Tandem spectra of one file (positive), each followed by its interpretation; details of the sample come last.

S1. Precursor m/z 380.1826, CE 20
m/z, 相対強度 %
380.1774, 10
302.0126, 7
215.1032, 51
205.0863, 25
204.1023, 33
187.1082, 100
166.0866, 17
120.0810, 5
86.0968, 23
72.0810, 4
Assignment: Likely formula C18H25N3O6 ([M+H]+, ion C18H26N3O6+). Confidence 0.97.
Structure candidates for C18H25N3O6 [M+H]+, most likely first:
- Asp-Val-Phe, CC(C)C(NC(=O)C(N)CC(=O)O)C(=O)NC(Cc1ccccc1)C(=O)O 10%
- other 90%

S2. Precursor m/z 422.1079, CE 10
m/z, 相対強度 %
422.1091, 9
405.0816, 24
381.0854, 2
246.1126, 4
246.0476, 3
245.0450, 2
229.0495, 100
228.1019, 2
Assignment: Assigned ions: 405.0816 C19H17O10+, 246.1126 C14H16NO3+, 229.0495 C13H9O4+. Likely formula C19H16O10 ([M+NH4]+, ion C19H20NO10+). Confidence 0.94.

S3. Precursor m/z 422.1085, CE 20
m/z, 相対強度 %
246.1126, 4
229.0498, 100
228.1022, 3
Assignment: Fragment formulas: 246.1126 C14H16NO3+, 229.0498 C13H9O4+. Composition C19H20NO10+; not identified further. Confidence 0.97.

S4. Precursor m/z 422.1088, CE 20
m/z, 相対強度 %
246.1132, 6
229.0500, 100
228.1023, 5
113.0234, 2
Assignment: Likely formula C19H16O10 ([M+NH4]+, ion C19H20NO10+). Confidence 0.97.

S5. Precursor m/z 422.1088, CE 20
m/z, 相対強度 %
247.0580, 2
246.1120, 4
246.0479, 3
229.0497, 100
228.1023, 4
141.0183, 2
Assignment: Assigned ions: 246.1120 C14H16NO3+, 229.0497 C13H9O4+, 228.1023 C14H14NO2+. Likely formula C19H16O10 ([M+NH4]+, ion C19H20NO10+). Confidence 0.97.

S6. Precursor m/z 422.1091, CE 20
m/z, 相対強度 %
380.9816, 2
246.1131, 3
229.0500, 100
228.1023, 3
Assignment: Likely formula C19H16O10 ([M+NH4]+, ion C19H20NO10+). Confidence 0.97.

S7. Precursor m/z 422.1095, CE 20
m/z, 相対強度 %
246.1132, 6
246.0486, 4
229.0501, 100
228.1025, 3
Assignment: Peaks explained: 246.1132 C14H16NO3+, 229.0501 C13H9O4+. Likely formula C19H16O10 ([M+NH4]+, ion C19H20NO10+). Confidence 0.97.

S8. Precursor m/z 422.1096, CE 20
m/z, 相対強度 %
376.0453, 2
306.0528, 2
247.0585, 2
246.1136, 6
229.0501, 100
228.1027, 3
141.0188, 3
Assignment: Peaks explained: 246.1136 C14H16NO3+, 229.0501 C13H9O4+. Likely formula C19H16O10 ([M+NH4]+, ion C19H20NO10+). Confidence 0.96.

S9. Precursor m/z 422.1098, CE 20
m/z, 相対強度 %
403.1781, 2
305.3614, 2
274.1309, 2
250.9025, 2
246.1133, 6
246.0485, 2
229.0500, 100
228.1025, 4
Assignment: Peaks explained: 246.1133 C14H16NO3+, 229.0500 C13H9O4+, 228.1025 C14H14NO2+. Likely formula C19H16O10 ([M+NH4]+, ion C19H20NO10+). Confidence 0.97.

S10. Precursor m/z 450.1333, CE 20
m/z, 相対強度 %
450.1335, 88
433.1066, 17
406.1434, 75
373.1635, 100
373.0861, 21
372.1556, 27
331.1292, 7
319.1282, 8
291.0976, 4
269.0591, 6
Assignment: Fragments: 433.1066 C20H21N2O7S+, 406.1434 C19H24N3O5S+, 373.0861 C18H17N2O5S+, 372.1556 C19H22N3O5+. The ion is best explained as C20H24N3O7S+.

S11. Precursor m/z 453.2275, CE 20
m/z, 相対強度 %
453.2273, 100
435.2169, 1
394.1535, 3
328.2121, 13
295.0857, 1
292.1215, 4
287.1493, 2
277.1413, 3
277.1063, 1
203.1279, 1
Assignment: Fragments: 394.1535 C16H28NO8S+, 328.2121 C17H30NO5+, 292.1215 C12H22NO5S+. Likely formula C19H36N2O8S ([M+H]+, ion C19H37N2O8S+). Class: Fatty Acyls. Confidence 0.95.
Structure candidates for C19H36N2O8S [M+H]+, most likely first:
- C[N+](C)(C)CC(CC(=O)[O-])OC(=O)CCCCCCCCC(=O)NCCS(=O)(=O)O (in silico) 9%
- CCCCCCCC(C(=O)NCCS(=O)(=O)O)C(=O)OC(CC(=O)[O-])C[N+](C)(C)C (in silico) 3%
- other 88%

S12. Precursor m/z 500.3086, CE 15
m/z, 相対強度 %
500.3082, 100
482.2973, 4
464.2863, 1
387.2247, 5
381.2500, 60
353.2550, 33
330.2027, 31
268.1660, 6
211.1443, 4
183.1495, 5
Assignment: Assigned ions: 387.2247 C17H31N4O6+, 381.2500 C19H33N4O4+, 330.2027 C15H28N3O5+, 268.1660 C13H22N3O3+. Likely formula C23H41N5O7 ([M+H]+, ion C23H42N5O7+). Confidence 0.99.

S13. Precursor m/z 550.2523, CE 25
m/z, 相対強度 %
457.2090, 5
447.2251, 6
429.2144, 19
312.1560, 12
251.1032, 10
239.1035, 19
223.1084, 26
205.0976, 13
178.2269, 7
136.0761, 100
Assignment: Likely formula C25H35N5O9 ([M+H]+, ion C25H36N5O9+). Confidence 0.94.
Structure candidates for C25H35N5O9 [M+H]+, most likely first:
- CC(C)CC(NC(=O)C1CCC(=O)N1)C(=O)NC(CO)C(=O)NC(Cc1ccc(O)cc1)C(=O)NCC(=O)O (in silico) 12%
- CCC(C)C(NC(=O)C1CCC(=O)N1)C(=O)NC(CO)C(=O)NC(Cc1ccc(O)cc1)C(=O)NCC(=O)O (in silico) 4%
- other 84%

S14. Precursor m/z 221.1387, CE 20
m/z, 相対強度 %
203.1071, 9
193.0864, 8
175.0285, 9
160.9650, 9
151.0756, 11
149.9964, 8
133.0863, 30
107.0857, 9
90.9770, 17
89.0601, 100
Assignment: Fragment formulas: 151.0756 C9H11O2+, 133.0863 C6H13O3+, 107.0857 C8H11+, 89.0601 C4H9O2+. Likely formula C10H20O5 ([M+H]+, ion C10H21O5+). Confidence 0.92.
Structure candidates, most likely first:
- 15-Crown-5, C1COCCOCCOCCOCCO1 as [M+H]+ 50%
- pentaethylene glycol, OCCOCCOCCOCCOCCO as [M+H-H2O]+ 14%
- other 36%

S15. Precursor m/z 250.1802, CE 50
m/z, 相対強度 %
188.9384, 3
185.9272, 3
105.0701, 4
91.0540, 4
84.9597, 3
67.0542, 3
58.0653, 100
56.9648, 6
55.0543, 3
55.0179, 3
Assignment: Peaks explained: 91.0540 C7H7+, 58.0653 C3H8N+. Composition C15H24NO2+; not identified further. Confidence 0.99.
Structure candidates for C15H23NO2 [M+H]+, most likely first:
- N,O-Desmethyltramadol, CN(C)CC1CCCCC1(O)c1cccc(O)c1 41%
- COc1cccc(C2(O)CCCC2CN(C)C)c1 3%
- other 56%

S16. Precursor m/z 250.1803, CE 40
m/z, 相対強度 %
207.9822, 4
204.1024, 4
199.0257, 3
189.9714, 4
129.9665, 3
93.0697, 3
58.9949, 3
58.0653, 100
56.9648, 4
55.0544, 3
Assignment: Likely formula C15H23NO2 ([M+H]+, ion C15H24NO2+). Confidence 0.95.
Structure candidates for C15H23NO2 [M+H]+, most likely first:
- N,O-Desmethyltramadol, CN(C)CC1CCCCC1(O)c1cccc(O)c1 44%
- COc1cccc(C2(O)CCCC2CN(C)C)c1 3%
- other 53%

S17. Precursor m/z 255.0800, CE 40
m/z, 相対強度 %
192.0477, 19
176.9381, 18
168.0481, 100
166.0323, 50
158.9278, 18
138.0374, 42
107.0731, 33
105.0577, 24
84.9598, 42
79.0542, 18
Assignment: Peaks explained: 168.0481 C8H10NOS+, 166.0323 C8H8NOS+, 138.0374 C7H8NS+. Likely formula C11H14N2O3S ([M+H]+, ion C11H15N2O3S+). Confidence 0.90.

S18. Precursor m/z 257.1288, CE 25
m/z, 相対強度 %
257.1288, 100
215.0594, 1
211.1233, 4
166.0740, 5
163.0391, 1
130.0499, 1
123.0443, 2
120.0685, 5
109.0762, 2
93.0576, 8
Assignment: Peaks explained: 211.1233 C14H15N2+, 123.0443 C7H7O2+. Composition C15H17N2O2+; not identified further. Confidence 0.99.

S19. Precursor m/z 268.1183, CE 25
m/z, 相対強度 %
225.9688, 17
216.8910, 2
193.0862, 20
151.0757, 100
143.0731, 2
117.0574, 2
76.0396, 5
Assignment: Assigned ions: 193.0862 C11H13O3+, 151.0757 C9H11O2+, 76.0396 C2H6NO2+. Composition C13H18NO5+; not identified further. Confidence 1.00.

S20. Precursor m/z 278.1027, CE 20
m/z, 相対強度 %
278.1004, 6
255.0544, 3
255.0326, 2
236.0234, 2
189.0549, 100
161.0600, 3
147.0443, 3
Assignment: Composition C14H16NO5+; not identified further. Confidence 0.95.

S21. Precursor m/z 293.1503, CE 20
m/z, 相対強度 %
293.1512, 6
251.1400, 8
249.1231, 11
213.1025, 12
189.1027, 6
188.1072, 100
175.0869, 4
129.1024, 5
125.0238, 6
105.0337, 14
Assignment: Likely formula C15H20N2O4 ([M+H]+, ion C15H21N2O4+). Confidence 0.94.
Structure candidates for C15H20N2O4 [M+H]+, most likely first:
- 2-acetamido-6-benzamidohexanoic acid, CC(=O)NC(CCCCNC(=O)c1ccccc1)C(=O)O 46%
- other 54%

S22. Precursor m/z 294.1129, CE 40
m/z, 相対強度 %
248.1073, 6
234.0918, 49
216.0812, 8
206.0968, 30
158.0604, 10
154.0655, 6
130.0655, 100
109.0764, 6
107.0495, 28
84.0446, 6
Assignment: Fragments: 234.0918 C16H12NO+, 216.0812 C16H10N+, 206.0968 C15H12N+, 158.0604 C10H8NO+, 130.0655 C9H8N+, 107.0495 C7H7O+. Likely formula C18H15NO3 ([M+H]+, ion C18H16NO3+). Confidence 0.89.

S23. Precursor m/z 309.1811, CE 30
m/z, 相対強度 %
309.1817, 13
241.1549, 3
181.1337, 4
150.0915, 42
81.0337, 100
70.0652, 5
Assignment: Peaks explained: 150.0915 C9H12NO+, 81.0337 C5H5O+. Likely formula C16H24N2O4 ([M+H]+, ion C16H25N2O4+). Class: Carboxylic acids and derivatives. Confidence 0.95.
Structure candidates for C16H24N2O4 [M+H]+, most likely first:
- CCC(C)C(NC(=O)C1CCCN1Cc1ccco1)C(=O)O (in silico) 7%
- CC(C)CC(NC(=O)C1CCCN1Cc1ccco1)C(=O)O (in silico) 4%
- other 89%

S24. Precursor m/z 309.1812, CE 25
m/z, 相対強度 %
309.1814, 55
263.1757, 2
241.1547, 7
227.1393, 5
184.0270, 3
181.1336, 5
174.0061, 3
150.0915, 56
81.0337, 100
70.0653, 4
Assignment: Likely formula C16H24N2O4 ([M+H]+, ion C16H25N2O4+). Class: Carboxylic acids and derivatives. Confidence 0.95.
Structure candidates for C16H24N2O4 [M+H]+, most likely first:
- CCC(C)C(NC(=O)C1CCCN1Cc1ccco1)C(=O)O (in silico) 7%
- CC(C)CC(NC(=O)C1CCCN1Cc1ccco1)C(=O)O (in silico) 4%
- other 89%

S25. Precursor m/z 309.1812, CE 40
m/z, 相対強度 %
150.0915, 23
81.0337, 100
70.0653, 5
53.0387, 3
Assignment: Main product ions: 150.0915 C9H12NO+, 81.0337 C5H5O+. Likely formula C16H24N2O4 ([M+H]+, ion C16H25N2O4+). Class: Carboxylic acids and derivatives. Confidence 0.94.
Structure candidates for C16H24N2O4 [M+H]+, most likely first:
- CCC(C)C(NC(=O)C1CCCN1Cc1ccco1)C(=O)O (in silico) 7%
- CC(C)CC(NC(=O)C1CCCN1Cc1ccco1)C(=O)O (in silico) 4%
- other 89%

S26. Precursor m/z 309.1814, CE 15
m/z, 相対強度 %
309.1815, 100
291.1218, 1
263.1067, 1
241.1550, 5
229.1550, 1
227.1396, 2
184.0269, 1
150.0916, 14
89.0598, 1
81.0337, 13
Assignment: Fragment formulas: 241.1550 C12H21N2O3+, 229.1550 C11H21N2O3+, 227.1396 C11H19N2O3+, 150.0916 C9H12NO+, 81.0337 C5H5O+. Likely formula C16H24N2O4 ([M+H]+, ion C16H25N2O4+). Confidence 0.93.
Structure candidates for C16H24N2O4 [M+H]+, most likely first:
- CCC(C)C(NC(=O)C1CCCN1Cc1ccco1)C(=O)O (in silico) 7%
- CC(C)CC(NC(=O)C1CCCN1Cc1ccco1)C(=O)O (in silico) 4%
- other 89%

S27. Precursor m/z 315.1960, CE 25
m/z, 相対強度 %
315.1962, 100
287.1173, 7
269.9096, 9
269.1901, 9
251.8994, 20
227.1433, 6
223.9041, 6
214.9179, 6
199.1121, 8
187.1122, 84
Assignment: Main product ions: 269.1901 C19H25O+, 227.1433 C16H19O+, 199.1121 C14H15O+, 187.1122 C13H15O+. Likely formula C20H26O3 ([M+H]+, ion C20H27O3+). Confidence 0.93.
Structure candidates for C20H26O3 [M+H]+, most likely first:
- CC(C)c1ccc2c(c1)C(=O)CC1C(C)(C(=O)O)CCCC21C 34%
- CC(C)c1ccc2c(c1)C(=O)CC1C(C)(OC=O)CCCC21C 4%
- other 62%

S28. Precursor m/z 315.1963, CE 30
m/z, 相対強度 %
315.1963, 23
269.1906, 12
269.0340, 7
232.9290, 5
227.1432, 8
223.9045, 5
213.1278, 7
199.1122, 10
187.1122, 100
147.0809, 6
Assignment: Peaks explained: 269.1906 C19H25O+, 199.1122 C14H15O+, 187.1122 C13H15O+. Likely formula C20H26O3 ([M+H]+, ion C20H27O3+). Class: Prenol lipids. Confidence 0.93.
Structure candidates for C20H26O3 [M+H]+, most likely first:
- CC(C)c1ccc2c(c1)C(=O)CC1C(C)(C(=O)O)CCCC21C 34%
- CC(C)c1ccc2c(c1)C(=O)CC1C(C)(OC=O)CCCC21C 4%
- other 62%

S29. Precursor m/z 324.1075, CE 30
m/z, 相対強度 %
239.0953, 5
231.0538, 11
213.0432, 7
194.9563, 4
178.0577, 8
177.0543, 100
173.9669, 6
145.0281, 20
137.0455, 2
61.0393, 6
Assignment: Assigned ions: 177.0543 C10H9O3+, 173.9669 C4NO7+, 145.0281 C9H5O2+. Likely formula C15H17NO7 ([M+H]+, ion C15H18NO7+). Confidence 0.94.
Structure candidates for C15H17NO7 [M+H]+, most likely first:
- COc1cc(C=CC(=O)NC(CCC(=O)O)C(=O)O)ccc1O 46%
- other 54%

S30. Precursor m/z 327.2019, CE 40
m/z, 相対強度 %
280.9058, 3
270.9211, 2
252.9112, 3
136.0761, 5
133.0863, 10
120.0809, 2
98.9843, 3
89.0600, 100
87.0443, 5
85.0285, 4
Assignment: Peaks explained: 133.0863 C6H13O3+, 89.0600 C4H9O2+. C14H30O8, seen as [M+H]+; assigned to heptaethylene glycol, OCCOCCOCCOCCOCCOCCOCCO. Class: Organooxygen compounds. Confidence 0.97.
Structure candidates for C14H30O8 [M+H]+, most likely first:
- heptaethylene glycol, OCCOCCOCCOCCOCCOCCOCCO 97%
- other 3%

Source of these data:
Study organism: Homo sapiens
Title: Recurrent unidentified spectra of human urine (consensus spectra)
